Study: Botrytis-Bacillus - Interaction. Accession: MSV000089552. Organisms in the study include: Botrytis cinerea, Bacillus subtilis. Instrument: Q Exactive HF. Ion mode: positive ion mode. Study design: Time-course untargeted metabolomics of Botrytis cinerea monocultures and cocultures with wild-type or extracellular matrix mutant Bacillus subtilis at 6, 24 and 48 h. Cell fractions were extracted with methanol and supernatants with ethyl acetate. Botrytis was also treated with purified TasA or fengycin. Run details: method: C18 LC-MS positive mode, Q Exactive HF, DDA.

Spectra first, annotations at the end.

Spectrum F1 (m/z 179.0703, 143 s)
54.078: 43 | 59.050: 135 "C3H7O+" | 69.034: 117 "C4H5O+" | 79.055: 101 "C6H7+" | 81.071: 41 "C6H9+ (loss of C4H2O3)" | 91.054: 126 "C7H7+ (loss of C3H4O3)" | 93.071: 51 "C7H9+ (loss of C3H2O3)" | 95.049: 101 "C6H7O+ (loss of C4H4O2)" | 103.055: 59 "C8H7+ (loss of C2H4O3)" | 105.070: 553 "C8H9+ (loss of C2H2O3)" | 119.049: 145 "C8H7O+ (loss of C2H4O2)" | 119.085: 57 | 133.065: 767 "C9H9O+ (loss of CH2O2)" | 133.101: 44 | 135.081: 198 "C9H11O+ (loss of CO2)" | 137.060: 1000 "C8H9O2+ (loss of C2H2O)" | 151.075: 72 "C9H11O2+ (loss of CO)" | 161.059: 148 "C10H9O2+ (loss of H2O)" | 161.096: 53 | 179.067: 411
Spectrum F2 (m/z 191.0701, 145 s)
115.054: 41 "C9H7+ (loss of C2H4O3)" | 116.966: 95 | 117.070: 1000 "C9H9+ (loss of C2H2O3)" | 131.049: 47 "C9H7O+ (loss of C2H4O2)" | 139.982: 120 | 145.065: 220 "C10H9O+ (loss of CH2O2)" | 148.063: 87 | 163.075: 50 "C10H11O2+ (loss of CO)" | 167.977: 177 | 173.060: 81 "C11H9O2+ (loss of H2O)" | 191.067: 278
Spectrum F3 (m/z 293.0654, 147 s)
145.064: 19 "C10H9O+" | 149.023: 17 "C8H5O3+" | 161.059: 14 | 173.059: 18 "C11H9O2+" | 181.076: 22 | 187.039: 15 "C11H7O3+" | 189.055: 43 "C11H9O3+" | 201.054: 30 "C12H9O3+ (loss of C2H4O4)" | 204.042: 27 "C11H8O4+•" | 217.050: 68 "C12H9O4+ (loss of C2H4O3)" | 219.028: 18 "C11H7O5+ (loss of C3H6O2)" | 229.049: 126 "C13H9O4+ (loss of CH2O2 + H2O)" | 231.028: 115 | 232.037: 33 "C12H8O5+•" | 233.044: 132 "C12H9O5+ (loss of C2H4O2)" | 245.045: 120 "C13H9O5+ (loss of CH4O2)" | 247.059: 32 | 257.045: 22 "C14H9O5+ (loss of 2 H2O)" | 275.054: 61 | 275.117: 33 | 293.065: 1000 "precursor"
Spectrum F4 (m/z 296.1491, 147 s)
84.045: 54 "C4H6NO+" | 94.065: 67 "C6H8N+" | 97.029: 225 "C5H5O2+" | 108.081: 103 "C7H10N+" | 109.089: 51 | 115.039: 44 "C5H7O3+" | 119.085: 107 "C9H11+" | 121.101: 43 "C9H13+" | 136.112: 328 "C9H14N+" | 164.108: 136 "C10H14NO+" | 182.118: 1000 "C10H16NO2+"
Spectrum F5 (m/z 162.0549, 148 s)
91.055: 54 "C7H7+ (loss of C2HNO2)" | 116.050: 71 "C8H6N+ (loss of CH2O2)" | 118.065: 1000 "C8H8N+ (loss of CO2)" | 134.060: 44 "C8H8NO+ (loss of CO)" | 144.044: 156 "C9H6NO+ (loss of H2O)" | 162.055: 522 "precursor"
Spectrum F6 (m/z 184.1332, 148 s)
80.902: 60 | 81.070: 254 "C6H9+" | 83.050: 302 "C5H7O+" | 104.872: 67 | 116.070: 70 "C5H10NO2+ (loss of C5H8)" | 116.922: 58 | 118.963: 106 | 123.117: 109 "C9H15+ (loss of CH3NO2)" | 128.071: 649 "C6H10NO2+ (loss of C4H8)" | 128.143: 68 "C8H18N+ (loss of C2O2)" | 149.096: 68 "C10H13O+ (loss of H2O + NH3)" | 166.123: 1000 "C10H16NO+ (loss of H2O)" | 184.133: 369 "precursor"
Spectrum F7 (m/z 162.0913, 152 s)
118.065: 386 "C8H8N+ (loss of C2H4O)" | 144.045: 62 | 144.081: 1000 "C10H10N+ (loss of H2O)" | 162.091: 140 "precursor"
Spectrum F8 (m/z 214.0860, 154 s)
57.070: 53 | 69.034: 62 "C4H5O+" | 72.081: 50 | 95.049: 106 "C6H7O+" | 97.029: 896 "C5H5O2+" | 105.045: 50 | 114.055: 68 "C5H8NO2+" | 118.065: 1000 "C8H8N+ (loss of C5H4O2)" | 130.065: 75 "C9H8N+ (loss of C4H4O2)" | 141.000: 139 | 158.027: 62 | 168.080: 49 | 186.091: 120 "C12H12NO+ (loss of CO)" | 196.072: 60 | 214.086: 533 "precursor"
Spectrum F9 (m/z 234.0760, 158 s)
93.070: 48 "C7H9+" | 121.065: 895 "C8H9O+" | 136.075: 76 "C8H10NO+ (loss of C4H2O3)" | 150.091: 63 "C9H12NO+ (loss of C3O3)" | 160.076: 73 "C10H10NO+ (loss of C2H2O3)" | 206.082: 263 "C11H12NO3+ (loss of CO)" | 216.102: 56 | 221.841: 77 | 234.076: 1000 "precursor"
Spectrum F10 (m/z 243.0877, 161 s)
172.087: 286 "C10H10N3+ (loss of C2HNO2)" | 190.097: 16 | 198.066: 44 "C11H8N3O+ (loss of CH3NO)" | 200.082: 57 "C11H10N3O+ (loss of HNCO)" | 216.077: 288 "C11H10N3O2+ (loss of HCN)" | 218.092: 12 | 243.088: 1000 "precursor"
Spectrum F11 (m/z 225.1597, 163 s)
69.071: 60 "C5H9+" | 84.081: 446 "C5H10N+" | 86.097: 372 "C5H12N+" | 97.065: 47 "C6H9O+" | 127.123: 57 "C7H15N2+ (loss of C5H6O2)" | 141.102: 50 "C7H13N2O+ (loss of C5H8O)" | 155.118: 236 "C8H15N2O+ (loss of C4H6O)" | 157.935: 41 | 169.170: 159 "C10H21N2+ (loss of C2O2)" | 182.084: 94 | 183.112: 68 "C9H15N2O2+ (loss of C3H6)" | 197.165: 1000 "C11H21N2O+ (loss of CO)" | 225.160: 99 "precursor"
Spectrum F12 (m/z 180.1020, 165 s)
56.965: 113 | 57.034: 103 "C3H5O+" | 80.050: 77 "C5H6N+" | 106.066: 66 "C7H8N+ (loss of C3H6O2)" | 108.006: 60 | 108.045: 126 "C6H6NO+ (loss of C4H8O)" | 114.971: 89 | 121.065: 72 "C8H9O+ (loss of C2H5NO)" | 122.097: 81 "C8H12N+ (loss of C2H2O2)" | 134.097: 116 "C9H12N+ (loss of CH2O2)" | 136.076: 99 "C8H10NO+ (loss of C2H4O)" | 137.987: 93 | 138.091: 547 "C8H12NO+ (loss of C2H2O)" | 162.091: 396 "C10H12NO+ (loss of H2O)" | 172.896: 71 | 174.985: 161 | 175.028: 161 | 180.102: 1000 "precursor"
Spectrum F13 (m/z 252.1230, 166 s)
119.086: 93 "C9H11+" | 140.071: 290 "C7H10NO2+" | 144.961: 72 | 164.106: 77 | 168.065: 490 "C8H10NO3+ (loss of C5H8O)" | 178.086: 1000 "C10H12NO2+ (loss of C3H6O2)" | 182.116: 83 | 188.107: 53 "C12H14NO+ (loss of CH2O2 + H2O)" | 206.118: 542 "C12H16NO2+ (loss of CH2O2)" | 224.106: 68 | 229.092: 53 | 234.112: 816 "C13H16NO3+ (loss of H2O)" | 252.125: 218 "precursor"
Spectrum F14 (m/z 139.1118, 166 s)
52.027: 59 | 55.055: 419 "C4H7+ (loss of C5H8O)" | 56.966: 123 | 67.055: 261 "C5H7+ (loss of C4H8O)" | 69.034: 99 "C4H5O+ (loss of C5H10)" | 69.070: 1000 "C5H9+ (loss of C4H6O)" | 70.940: 55 | 71.050: 91 "C4H7O+ (loss of C5H8)" | 79.055: 300 "C6H7+ (loss of C3H8O)" | 79.949: 67 | 81.070: 553 "C6H9+ (loss of C3H6O)" | 83.050: 289 "C5H7O+ (loss of C4H8)" | 93.070: 806 "C7H9+ (loss of C2H6O)" | 95.086: 586 "C7H11+ (loss of C2H4O)" | 97.065: 244 "C6H9O+ (loss of C3H6)" | 97.101: 106 "C7H13+ (loss of C2H2O)" | 115.971: 129 | 116.965: 293 | 121.028: 67 | 121.101: 393 "C9H13+ (loss of H2O)" | 121.930: 63 | 139.112: 628 "precursor"
Spectrum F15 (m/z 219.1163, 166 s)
71.050: 175 "C4H7O+" | 72.045: 108 "C3H6NO+" | 72.081: 242 "C4H10N+" | 78.038: 59 "C2H8NS+" | 100.076: 170 "C5H10NO+" | 102.038: 89 "C4H8NS+" | 114.038: 59 "C5H8NS+" | 120.048: 46 "C4H10NOS+ (loss of C5H9NO)" | 120.080: 42 "C8H10N+ (loss of CH9NO2S)" | 131.063: 55 "C5H11N2S+ (loss of C4H8O2)" | 132.048: 145 "C5H10NOS+ (loss of C4H9NO)" | 142.086: 1000 "C7H12NO2+ (loss of C2H7NS)" | 149.074: 213 "C5H13N2OS+ (loss of C4H6O)" | 155.086: 136 | 174.127: 75 | 201.091: 66 | 219.119: 133 "precursor"
Spectrum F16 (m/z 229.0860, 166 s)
72.081: 63 | 86.097: 49 | 105.070: 45 "C8H9+" | 129.070: 69 "C10H9+" | 142.078: 201 "C11H10+•" | 145.065: 66 "C10H9O+ (loss of C4H4O2)" | 145.101: 108 "C11H13+ (loss of C3O3)" | 155.085: 77 "C12H11+ (loss of C2H2O3)" | 157.102: 298 "C12H13+ (loss of C2O3)" | 158.073: 96 | 159.081: 264 "C11H11O+ (loss of C3H2O2)" | 167.085: 56 | 173.096: 194 "C12H13O+ (loss of C2O2)" | 183.080: 151 "C13H11O+ (loss of CH2O2)" | 185.096: 253 "C13H13O+ (loss of CO2)" | 201.091: 1000 "C13H13O2+ (loss of CO)" | 211.075: 63 | 229.084: 245 "precursor"
Spectrum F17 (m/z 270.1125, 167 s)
105.070: 214 "C8H9+" | 224.107: 597 "C15H14NO+ (loss of CH2O2)" | 252.102: 1000 "C16H14NO2+ (loss of H2O)" | 252.132: 43 | 270.113: 118 "precursor"
Spectrum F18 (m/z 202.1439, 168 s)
71.050: 177 "C4H7O+" | 84.894: 40 | 86.097: 1000 "C5H12N+" | 112.076: 45 "C6H10NO+ (loss of C4H10O2)" | 132.102: 407 "C6H14NO2+ (loss of C4H6O)" | 184.076: 79

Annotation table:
F1 (179.0703): Ion C10H11O3+, likely [M+H]+ of C10H10O3; structure open.
F2 (191.0701): The ion is C11H11O3+.
F3 (293.0654): Ion C14H13O7+, likely [M+H]+ of C14H12O7; structure open.
F4 (296.1491): The ion is C15H22NO5+.
F5 (162.0549): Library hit: Indole-3-carboxylic acid; C9H7NO2; [M+H]+; O=C(O)c1c[nH]c2ccccc12. Class: Indoles and derivatives.
F6 (184.1332): Ion C10H18NO2+, likely [M+H]+ of C10H17NO2; structure open.
F7 (162.0913): Ion C10H12NO+, likely [M+H]+ of C10H11NO; structure open. Class: Indoles and derivatives.
F8 (214.0860): The ion is C13H12NO2+.
F9 (234.0760): The ion is C12H12NO4+.
F10 (243.0877): Neutral formula C12H10N4O2 ([M+H]+); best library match lumichrome, SMILES Cc1cc2nc3nc(O)nc(O)c3nc2cc1C.
F11 (225.1597): The ion is C12H21N2O2+.
F12 (180.1020): Ion C10H14NO2+, likely [M+H]+ of C10H13NO2; structure open.
F13 (252.1230): The ion is C13H18NO4+.
F14 (139.1118): The ion is C9H15O+.
F15 (219.1163): Ion C9H19N2O2S+, likely [M+H]+ of C9H18N2O2S; structure open. Class: Carboxylic acids and derivatives.
Possible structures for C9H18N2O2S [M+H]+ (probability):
CC(C)C(=O)NCCC(=O)NCCS (in silico): 0.16
N-[3-oxo-3-(2-sulfanylethylamino)propyl]butanamide, CCCC(=O)NCCC(=O)NCCS: 0.08
other: 0.76
F16 (229.0860): The ion is C14H13O3+.
Possible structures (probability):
trioxsalen, Cc1cc2cc3c(C)cc(=O)oc3c(C)c2o1 as [M+H]+: 0.27
CC12CCCC(C=O)=C1C(=O)OC2c1ccoc1 as [M+H-H2O]+: 0.08
Cc1c2c(cc3c1C(=O)C(C)(O)C3)COC(=O)C2 as [M+H-H2O]+: 0.06
Cc1c2c(cc3c1C(=O)C(C)(O)C3)C(=O)OCC2 as [M+H-H2O]+: 0.04
other: 0.55
F17 (270.1125): Ion C16H16NO3+, likely [M+H]+ of C16H15NO3; structure open.
F18 (202.1439): Ion C10H20NO3+, likely [M+H]+ of C10H19NO3; structure open. Class: Carboxylic acids and derivatives.
